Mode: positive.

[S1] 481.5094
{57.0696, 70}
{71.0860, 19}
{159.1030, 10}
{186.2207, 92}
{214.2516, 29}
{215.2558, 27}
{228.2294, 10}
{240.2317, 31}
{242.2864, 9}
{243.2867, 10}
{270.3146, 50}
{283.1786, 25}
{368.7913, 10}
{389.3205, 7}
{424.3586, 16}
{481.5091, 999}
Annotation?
Composition C31H65N2O+; not identified further. Elutes at 811 s.
Peak formulas, by exact mass: m/z 57.0696 C4H9+ | m/z 71.0860 C5H11+ | m/z 186.2207 C12H28N+ | m/z 214.2516 C14H32N+ | m/z 240.2317 C15H30NO+ | m/z 270.3146 C18H40N+ | m/z 481.5091 C31H65N2O+ precursor
Possible structures for C31H64N2O [M+H]+ (probability): 1-dodecyl-3-octadecylurea, CCCCCCCCCCCCCCCCCCNC(=O)NCCCCCCCCCCCC (30%) | none of these (70%)

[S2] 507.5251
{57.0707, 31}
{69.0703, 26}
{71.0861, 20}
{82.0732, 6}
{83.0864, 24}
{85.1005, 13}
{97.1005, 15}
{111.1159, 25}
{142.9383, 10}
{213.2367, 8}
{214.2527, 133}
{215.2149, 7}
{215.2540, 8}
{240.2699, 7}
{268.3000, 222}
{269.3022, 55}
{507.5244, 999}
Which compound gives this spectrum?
Composition C33H67N2O+; not identified further. Elutes at 814 s.
Peak formulas, by exact mass: m/z 57.0707 C4H9+ | m/z 69.0703 C5H9+ | m/z 71.0861 C5H11+ | m/z 83.0864 C6H11+ | m/z 85.1005 C6H13+ | m/z 97.1005 C7H13+ | m/z 111.1159 C8H15+ | m/z 214.2527 C14H32N+ | m/z 268.3000 C18H38N+ | m/z 507.5244 C33H67N2O+ precursor

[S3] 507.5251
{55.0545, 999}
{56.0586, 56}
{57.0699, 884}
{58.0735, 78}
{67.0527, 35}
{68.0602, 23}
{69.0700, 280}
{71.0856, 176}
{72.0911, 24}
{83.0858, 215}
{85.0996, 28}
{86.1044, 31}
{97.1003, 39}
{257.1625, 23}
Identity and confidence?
Composition C33H67N2O+; not identified further. Elutes at 815 s.
Peak formulas, by exact mass: m/z 55.0545 C4H7+ | m/z 57.0699 C4H9+ | m/z 69.0700 C5H9+ | m/z 71.0856 C5H11+ | m/z 83.0858 C6H11+

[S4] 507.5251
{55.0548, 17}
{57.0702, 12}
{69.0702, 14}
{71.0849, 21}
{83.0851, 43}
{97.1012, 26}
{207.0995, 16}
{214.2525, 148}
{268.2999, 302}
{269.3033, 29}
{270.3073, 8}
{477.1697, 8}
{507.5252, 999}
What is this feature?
Composition C33H67N2O+; not identified further. Elutes at 816 s.
Peak formulas, by exact mass: m/z 55.0548 C4H7+ | m/z 57.0702 C4H9+ | m/z 69.0702 C5H9+ | m/z 71.0849 C5H11+ | m/z 83.0851 C6H11+ | m/z 97.1012 C7H13+ | m/z 214.2525 C14H32N+ | m/z 268.2999 C18H38N+ | m/z 507.5252 C33H67N2O+ precursor

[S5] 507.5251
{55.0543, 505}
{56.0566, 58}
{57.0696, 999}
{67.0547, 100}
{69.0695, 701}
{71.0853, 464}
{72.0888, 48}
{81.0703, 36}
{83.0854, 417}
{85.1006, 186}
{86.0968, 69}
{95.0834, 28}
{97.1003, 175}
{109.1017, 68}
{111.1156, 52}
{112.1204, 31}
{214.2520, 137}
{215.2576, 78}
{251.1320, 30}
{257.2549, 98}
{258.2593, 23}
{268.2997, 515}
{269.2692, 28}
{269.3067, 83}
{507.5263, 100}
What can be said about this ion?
Composition C33H67N2O+; not identified further. Elutes at 816 s.
Peak formulas, by exact mass: m/z 55.0543 C4H7+ | m/z 57.0696 C4H9+ | m/z 67.0547 C5H7+ | m/z 69.0695 C5H9+ | m/z 71.0853 C5H11+ | m/z 83.0854 C6H11+ | m/z 85.1006 C6H13+ | m/z 86.0968 C5H12N+ | m/z 97.1003 C7H13+ | m/z 109.1017 C8H13+ | m/z 214.2520 C14H32N+ | m/z 268.2997 C18H38N+ | m/z 507.5263 C33H67N2O+ precursor

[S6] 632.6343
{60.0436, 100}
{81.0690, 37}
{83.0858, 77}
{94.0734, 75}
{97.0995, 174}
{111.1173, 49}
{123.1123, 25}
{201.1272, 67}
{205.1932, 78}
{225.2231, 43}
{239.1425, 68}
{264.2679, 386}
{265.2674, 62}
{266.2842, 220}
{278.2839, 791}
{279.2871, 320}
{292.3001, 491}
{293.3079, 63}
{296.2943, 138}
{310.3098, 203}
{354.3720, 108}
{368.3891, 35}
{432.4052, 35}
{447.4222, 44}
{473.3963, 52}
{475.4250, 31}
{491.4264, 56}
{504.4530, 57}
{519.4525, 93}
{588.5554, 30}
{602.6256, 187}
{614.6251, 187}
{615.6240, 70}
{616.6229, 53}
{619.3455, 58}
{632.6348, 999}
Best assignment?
Level 3: Cer 42:1;O2 | C42H83NO3 | [M+H-H2O]+. Only the total of carbons and double bonds is known. Elutes at 817 s.
Peak formulas, by exact mass: m/z 60.0436 C2H6NO+ | m/z 81.0690 C6H9+ | m/z 83.0858 C6H11+ | m/z 111.1173 C8H15+ | m/z 264.2679 C18H34N+ | m/z 266.2842 C18H36N+ | m/z 278.2839 C19H36N+ | m/z 292.3001 C20H38N+ | m/z 296.2943 C19H38NO+ | m/z 310.3098 C20H40NO+ | m/z 354.3720 C23H48NO+ | m/z 368.3891 C24H50NO+ | m/z 602.6256 C41H80NO+ | m/z 614.6251 C42H80NO+ | m/z 632.6348 C42H82NO2+ precursor

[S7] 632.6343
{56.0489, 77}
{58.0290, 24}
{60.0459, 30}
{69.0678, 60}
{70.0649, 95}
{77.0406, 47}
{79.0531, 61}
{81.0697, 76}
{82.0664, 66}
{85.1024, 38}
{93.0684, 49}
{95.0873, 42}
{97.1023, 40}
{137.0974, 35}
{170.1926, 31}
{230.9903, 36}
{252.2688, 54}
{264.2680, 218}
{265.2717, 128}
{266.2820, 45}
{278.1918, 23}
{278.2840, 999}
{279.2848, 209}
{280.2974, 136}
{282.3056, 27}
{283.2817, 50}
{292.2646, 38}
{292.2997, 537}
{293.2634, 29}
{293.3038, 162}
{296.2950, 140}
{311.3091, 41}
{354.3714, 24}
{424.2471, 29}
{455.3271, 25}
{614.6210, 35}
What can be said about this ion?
C42H82NO2+; most likely C42H83NO3 as [M+H-H2O]+. No structure assigned. Elutes at 817 s.
Peak formulas, by exact mass: m/z 56.0489 C3H6N+ | m/z 70.0649 C4H8N+ | m/z 81.0697 C6H9+ | m/z 252.2688 C17H34N+ | m/z 264.2680 C18H34N+ | m/z 278.2840 C19H36N+ | m/z 292.2997 C20H38N+ | m/z 296.2950 C19H38NO+

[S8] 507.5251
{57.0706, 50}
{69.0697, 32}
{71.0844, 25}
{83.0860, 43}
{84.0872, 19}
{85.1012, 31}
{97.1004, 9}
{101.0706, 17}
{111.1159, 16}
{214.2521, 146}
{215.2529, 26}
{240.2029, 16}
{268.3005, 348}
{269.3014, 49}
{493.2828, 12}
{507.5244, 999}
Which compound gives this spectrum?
C33H67N2O+; most likely C33H66N2O as [M+H]+. No structure assigned. Elutes at 817 s.
Peak formulas, by exact mass: m/z 57.0706 C4H9+ | m/z 69.0697 C5H9+ | m/z 83.0860 C6H11+ | m/z 85.1012 C6H13+ | m/z 101.0706 C4H9N2O+ | m/z 111.1159 C8H15+ | m/z 214.2521 C14H32N+ | m/z 268.3005 C18H38N+ | m/z 507.5244 C33H67N2O+ precursor
Possible structures for C33H66N2O [M+H]+ (probability): CCCCCCCCC=CCCCCCCCCNC(=O)NCCCCCCCCCCCCCC (in silico) (20%) | none of these (80%)

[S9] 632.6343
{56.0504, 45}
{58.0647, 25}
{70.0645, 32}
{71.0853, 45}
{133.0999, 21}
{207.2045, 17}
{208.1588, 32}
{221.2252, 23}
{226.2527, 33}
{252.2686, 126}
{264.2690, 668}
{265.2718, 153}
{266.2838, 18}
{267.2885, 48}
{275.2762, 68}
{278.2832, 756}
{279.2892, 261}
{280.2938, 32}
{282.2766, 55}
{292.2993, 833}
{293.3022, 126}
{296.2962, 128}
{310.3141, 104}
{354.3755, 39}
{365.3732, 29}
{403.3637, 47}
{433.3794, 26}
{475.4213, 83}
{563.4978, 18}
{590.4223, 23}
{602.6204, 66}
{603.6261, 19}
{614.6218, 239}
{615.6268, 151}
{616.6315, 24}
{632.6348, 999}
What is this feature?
Lipid: Cer 42:1;O2 (C42H83NO3, [M+H-H2O]+). Sum composition; the individual chains are not resolved. Elutes at 819 s.
Peak formulas, by exact mass: m/z 56.0504 C3H6N+ | m/z 71.0853 C5H11+ | m/z 252.2686 C17H34N+ | m/z 264.2690 C18H34N+ | m/z 278.2832 C19H36N+ | m/z 292.2993 C20H38N+ | m/z 296.2962 C19H38NO+ | m/z 602.6204 C41H80NO+ | m/z 614.6218 C42H80NO+ | m/z 632.6348 C42H82NO2+ precursor

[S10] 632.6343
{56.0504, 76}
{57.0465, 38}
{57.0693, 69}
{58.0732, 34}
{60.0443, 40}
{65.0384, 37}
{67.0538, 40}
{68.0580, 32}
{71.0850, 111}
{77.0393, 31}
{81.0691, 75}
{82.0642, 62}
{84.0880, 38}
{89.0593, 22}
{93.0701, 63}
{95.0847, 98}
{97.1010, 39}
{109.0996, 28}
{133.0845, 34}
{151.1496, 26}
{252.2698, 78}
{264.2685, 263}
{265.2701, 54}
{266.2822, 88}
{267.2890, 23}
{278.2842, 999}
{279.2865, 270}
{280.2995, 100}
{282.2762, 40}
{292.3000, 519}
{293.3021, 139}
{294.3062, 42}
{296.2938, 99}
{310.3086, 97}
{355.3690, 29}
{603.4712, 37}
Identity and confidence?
C42H82NO2+; most likely C42H83NO3 as [M+H-H2O]+. No structure assigned. Elutes at 819 s.
Peak formulas, by exact mass: m/z 57.0693 C4H9+ | m/z 60.0443 C2H6NO+ | m/z 71.0850 C5H11+ | m/z 81.0691 C6H9+ | m/z 82.0642 C5H8N+ | m/z 93.0701 C7H9+ | m/z 95.0847 C7H11+ | m/z 252.2698 C17H34N+ | m/z 264.2685 C18H34N+ | m/z 278.2842 C19H36N+ | m/z 280.2995 C19H38N+ | m/z 292.3000 C20H38N+ | m/z 296.2938 C19H38NO+ | m/z 310.3086 C20H40NO+

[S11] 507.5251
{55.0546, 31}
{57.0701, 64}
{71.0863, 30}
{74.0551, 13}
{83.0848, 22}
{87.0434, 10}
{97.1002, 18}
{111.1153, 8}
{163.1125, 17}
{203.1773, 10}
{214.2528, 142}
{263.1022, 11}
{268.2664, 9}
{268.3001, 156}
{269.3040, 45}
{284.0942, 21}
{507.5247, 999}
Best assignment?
C33H67N2O+; most likely C33H66N2O as [M+H]+. No structure assigned. Elutes at 819 s.
Peak formulas, by exact mass: m/z 55.0546 C4H7+ | m/z 57.0701 C4H9+ | m/z 71.0863 C5H11+ | m/z 83.0848 C6H11+ | m/z 97.1002 C7H13+ | m/z 163.1125 C11H15O+ | m/z 214.2528 C14H32N+ | m/z 268.3001 C18H38N+ | m/z 507.5247 C33H67N2O+ precursor
Possible structures for C33H66N2O [M+H]+ (probability): CCCCCCCCC=CCCCCCCCCNC(=O)NCCCCCCCCCCCCCC (in silico) (20%) | none of these (80%)

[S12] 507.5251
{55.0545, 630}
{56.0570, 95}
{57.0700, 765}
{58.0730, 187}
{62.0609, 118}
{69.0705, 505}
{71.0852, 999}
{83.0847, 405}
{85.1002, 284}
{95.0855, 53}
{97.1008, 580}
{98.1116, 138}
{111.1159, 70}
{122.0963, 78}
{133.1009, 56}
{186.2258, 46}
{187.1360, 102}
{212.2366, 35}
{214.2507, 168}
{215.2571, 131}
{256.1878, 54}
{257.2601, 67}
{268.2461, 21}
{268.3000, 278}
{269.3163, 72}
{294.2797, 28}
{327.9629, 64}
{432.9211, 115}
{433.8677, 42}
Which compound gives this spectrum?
C33H67N2O+; most likely C33H66N2O as [M+H]+. No structure assigned. Elutes at 819 s.
Peak formulas, by exact mass: m/z 55.0545 C4H7+ | m/z 57.0700 C4H9+ | m/z 62.0609 C2H8NO+ | m/z 69.0705 C5H9+ | m/z 71.0852 C5H11+ | m/z 83.0847 C6H11+ | m/z 85.1002 C6H13+ | m/z 95.0855 C7H11+ | m/z 97.1008 C7H13+ | m/z 111.1159 C8H15+ | m/z 122.0963 C8H12N+ | m/z 133.1009 C10H13+ | m/z 268.3000 C18H38N+
Possible structures for C33H66N2O [M+H]+ (probability): CCCCCCCCC=CCCCCCCCCNC(=O)NCCCCCCCCCCCCCC (in silico) (21%) | none of these (79%)

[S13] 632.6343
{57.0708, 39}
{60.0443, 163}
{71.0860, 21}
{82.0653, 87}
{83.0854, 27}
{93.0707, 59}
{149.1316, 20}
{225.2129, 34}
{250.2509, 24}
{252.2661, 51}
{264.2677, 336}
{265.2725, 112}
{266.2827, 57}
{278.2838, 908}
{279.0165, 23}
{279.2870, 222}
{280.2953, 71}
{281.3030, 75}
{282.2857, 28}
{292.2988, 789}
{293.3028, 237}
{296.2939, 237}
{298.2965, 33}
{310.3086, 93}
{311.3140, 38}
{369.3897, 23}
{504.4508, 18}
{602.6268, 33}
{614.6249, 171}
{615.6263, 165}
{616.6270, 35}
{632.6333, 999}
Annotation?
ceramide; Cer 42:1;O2; C42H83NO3; [M+H-H2O]+. Elutes at 820 s.
Peak formulas, by exact mass: m/z 60.0443 C2H6NO+ | m/z 82.0653 C5H8N+ | m/z 93.0707 C7H9+ | m/z 264.2677 C18H34N+ | m/z 266.2827 C18H36N+ | m/z 278.2838 C19H36N+ | m/z 292.2988 C20H38N+ | m/z 296.2939 C19H38NO+ | m/z 310.3086 C20H40NO+ | m/z 614.6249 C42H80NO+ | m/z 632.6333 C42H82NO2+ precursor

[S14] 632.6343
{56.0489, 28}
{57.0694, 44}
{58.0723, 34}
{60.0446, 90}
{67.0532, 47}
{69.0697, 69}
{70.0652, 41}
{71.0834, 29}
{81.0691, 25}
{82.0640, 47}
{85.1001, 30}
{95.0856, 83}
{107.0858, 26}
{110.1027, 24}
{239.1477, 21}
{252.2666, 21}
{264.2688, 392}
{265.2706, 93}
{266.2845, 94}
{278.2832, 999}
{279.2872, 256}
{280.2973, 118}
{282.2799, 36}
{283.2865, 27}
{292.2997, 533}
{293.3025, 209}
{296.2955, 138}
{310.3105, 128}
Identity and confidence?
ceramide; Cer 42:1;O2; C42H83NO3; [M+H-H2O]+. Sum composition; the individual chains are not resolved. Elutes at 820 s.
Peak formulas, by exact mass: m/z 57.0694 C4H9+ | m/z 60.0446 C2H6NO+ | m/z 67.0532 C5H7+ | m/z 69.0697 C5H9+ | m/z 70.0652 C4H8N+ | m/z 95.0856 C7H11+ | m/z 264.2688 C18H34N+ | m/z 266.2845 C18H36N+ | m/z 278.2832 C19H36N+ | m/z 292.2997 C20H38N+ | m/z 296.2955 C19H38NO+ | m/z 310.3105 C20H40NO+

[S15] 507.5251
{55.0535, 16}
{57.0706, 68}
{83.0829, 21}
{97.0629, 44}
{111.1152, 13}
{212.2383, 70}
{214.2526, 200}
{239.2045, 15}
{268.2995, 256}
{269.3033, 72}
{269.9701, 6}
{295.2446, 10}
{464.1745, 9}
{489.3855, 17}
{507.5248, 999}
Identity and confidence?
C33H67N2O+; most likely C33H66N2O as [M+H]+. No structure assigned. Elutes at 820 s.
Peak formulas, by exact mass: m/z 55.0535 C4H7+ | m/z 57.0706 C4H9+ | m/z 212.2383 C14H30N+ | m/z 214.2526 C14H32N+ | m/z 268.2995 C18H38N+ | m/z 507.5248 C33H67N2O+ precursor
Possible structures for C33H66N2O [M+H]+ (probability): CCCCCCCCC=CCCCCCCCCNC(=O)NCCCCCCCCCCCCCC (in silico) (20%) | none of these (80%)

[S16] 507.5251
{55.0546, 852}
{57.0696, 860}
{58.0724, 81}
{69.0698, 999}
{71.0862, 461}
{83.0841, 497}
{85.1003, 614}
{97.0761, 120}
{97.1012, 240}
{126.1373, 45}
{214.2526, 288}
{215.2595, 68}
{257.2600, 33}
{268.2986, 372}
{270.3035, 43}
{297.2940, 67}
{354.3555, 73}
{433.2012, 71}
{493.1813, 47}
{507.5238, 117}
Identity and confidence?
C33H67N2O+; most likely C33H66N2O as [M+H]+. No structure assigned. Elutes at 820 s.
Peak formulas, by exact mass: m/z 55.0546 C4H7+ | m/z 57.0696 C4H9+ | m/z 69.0698 C5H9+ | m/z 71.0862 C5H11+ | m/z 85.1003 C6H13+ | m/z 97.0761 C5H9N2+ | m/z 97.1012 C7H13+ | m/z 214.2526 C14H32N+ | m/z 268.2986 C18H38N+ | m/z 507.5238 C33H67N2O+ precursor
Possible structures for C33H66N2O [M+H]+ (probability): CCCCCCCCC=CCCCCCCCCNC(=O)NCCCCCCCCCCCCCC (in silico) (21%) | none of these (79%)

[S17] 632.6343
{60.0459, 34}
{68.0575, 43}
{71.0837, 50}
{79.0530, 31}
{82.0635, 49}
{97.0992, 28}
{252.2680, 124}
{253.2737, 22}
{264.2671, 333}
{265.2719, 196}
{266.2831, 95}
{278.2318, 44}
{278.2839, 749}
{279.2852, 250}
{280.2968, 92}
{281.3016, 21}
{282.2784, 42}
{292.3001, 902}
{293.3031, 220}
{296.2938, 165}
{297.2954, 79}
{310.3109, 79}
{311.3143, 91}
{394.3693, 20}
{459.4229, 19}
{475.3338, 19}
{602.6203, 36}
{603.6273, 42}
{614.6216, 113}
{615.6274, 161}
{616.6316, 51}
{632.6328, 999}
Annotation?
Cer 42:1;O2, C42H83NO3, [M+H-H2O]+; ceramide by its class-specific fragments. Elutes at 821 s.
Peak formulas, by exact mass: m/z 252.2680 C17H34N+ | m/z 264.2671 C18H34N+ | m/z 266.2831 C18H36N+ | m/z 278.2839 C19H36N+ | m/z 282.2784 C18H36NO+ | m/z 292.3001 C20H38N+ | m/z 296.2938 C19H38NO+ | m/z 310.3109 C20H40NO+ | m/z 602.6203 C41H80NO+ | m/z 614.6216 C42H80NO+ | m/z 632.6328 C42H82NO2+ precursor

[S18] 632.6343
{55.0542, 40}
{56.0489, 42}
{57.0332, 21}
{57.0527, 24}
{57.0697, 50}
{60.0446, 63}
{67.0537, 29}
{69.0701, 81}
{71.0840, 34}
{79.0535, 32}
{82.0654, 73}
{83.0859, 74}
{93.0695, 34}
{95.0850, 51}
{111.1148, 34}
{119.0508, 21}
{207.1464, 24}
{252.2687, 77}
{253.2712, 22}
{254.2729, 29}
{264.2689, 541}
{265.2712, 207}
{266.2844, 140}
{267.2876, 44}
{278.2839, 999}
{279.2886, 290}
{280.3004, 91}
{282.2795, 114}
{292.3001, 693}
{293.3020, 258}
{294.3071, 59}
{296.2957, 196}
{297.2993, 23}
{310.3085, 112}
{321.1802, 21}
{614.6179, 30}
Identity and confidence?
Composition C42H82NO2+; not identified further. Elutes at 821 s.
Peak formulas, by exact mass: m/z 56.0489 C3H6N+ | m/z 57.0697 C4H9+ | m/z 60.0446 C2H6NO+ | m/z 69.0701 C5H9+ | m/z 82.0654 C5H8N+ | m/z 83.0859 C6H11+ | m/z 95.0850 C7H11+ | m/z 252.2687 C17H34N+ | m/z 264.2689 C18H34N+ | m/z 266.2844 C18H36N+ | m/z 278.2839 C19H36N+ | m/z 280.3004 C19H38N+ | m/z 282.2795 C18H36NO+ | m/z 292.3001 C20H38N+ | m/z 296.2957 C19H38NO+ | m/z 310.3085 C20H40NO+

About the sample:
Source: Tunicata
Acquired on: 6545 Q-TOF LC/MS
Preparation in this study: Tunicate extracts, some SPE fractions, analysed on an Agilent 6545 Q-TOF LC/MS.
Material: tunicate
Method: Agilent 6545 Q-TOF LC/MS
Title: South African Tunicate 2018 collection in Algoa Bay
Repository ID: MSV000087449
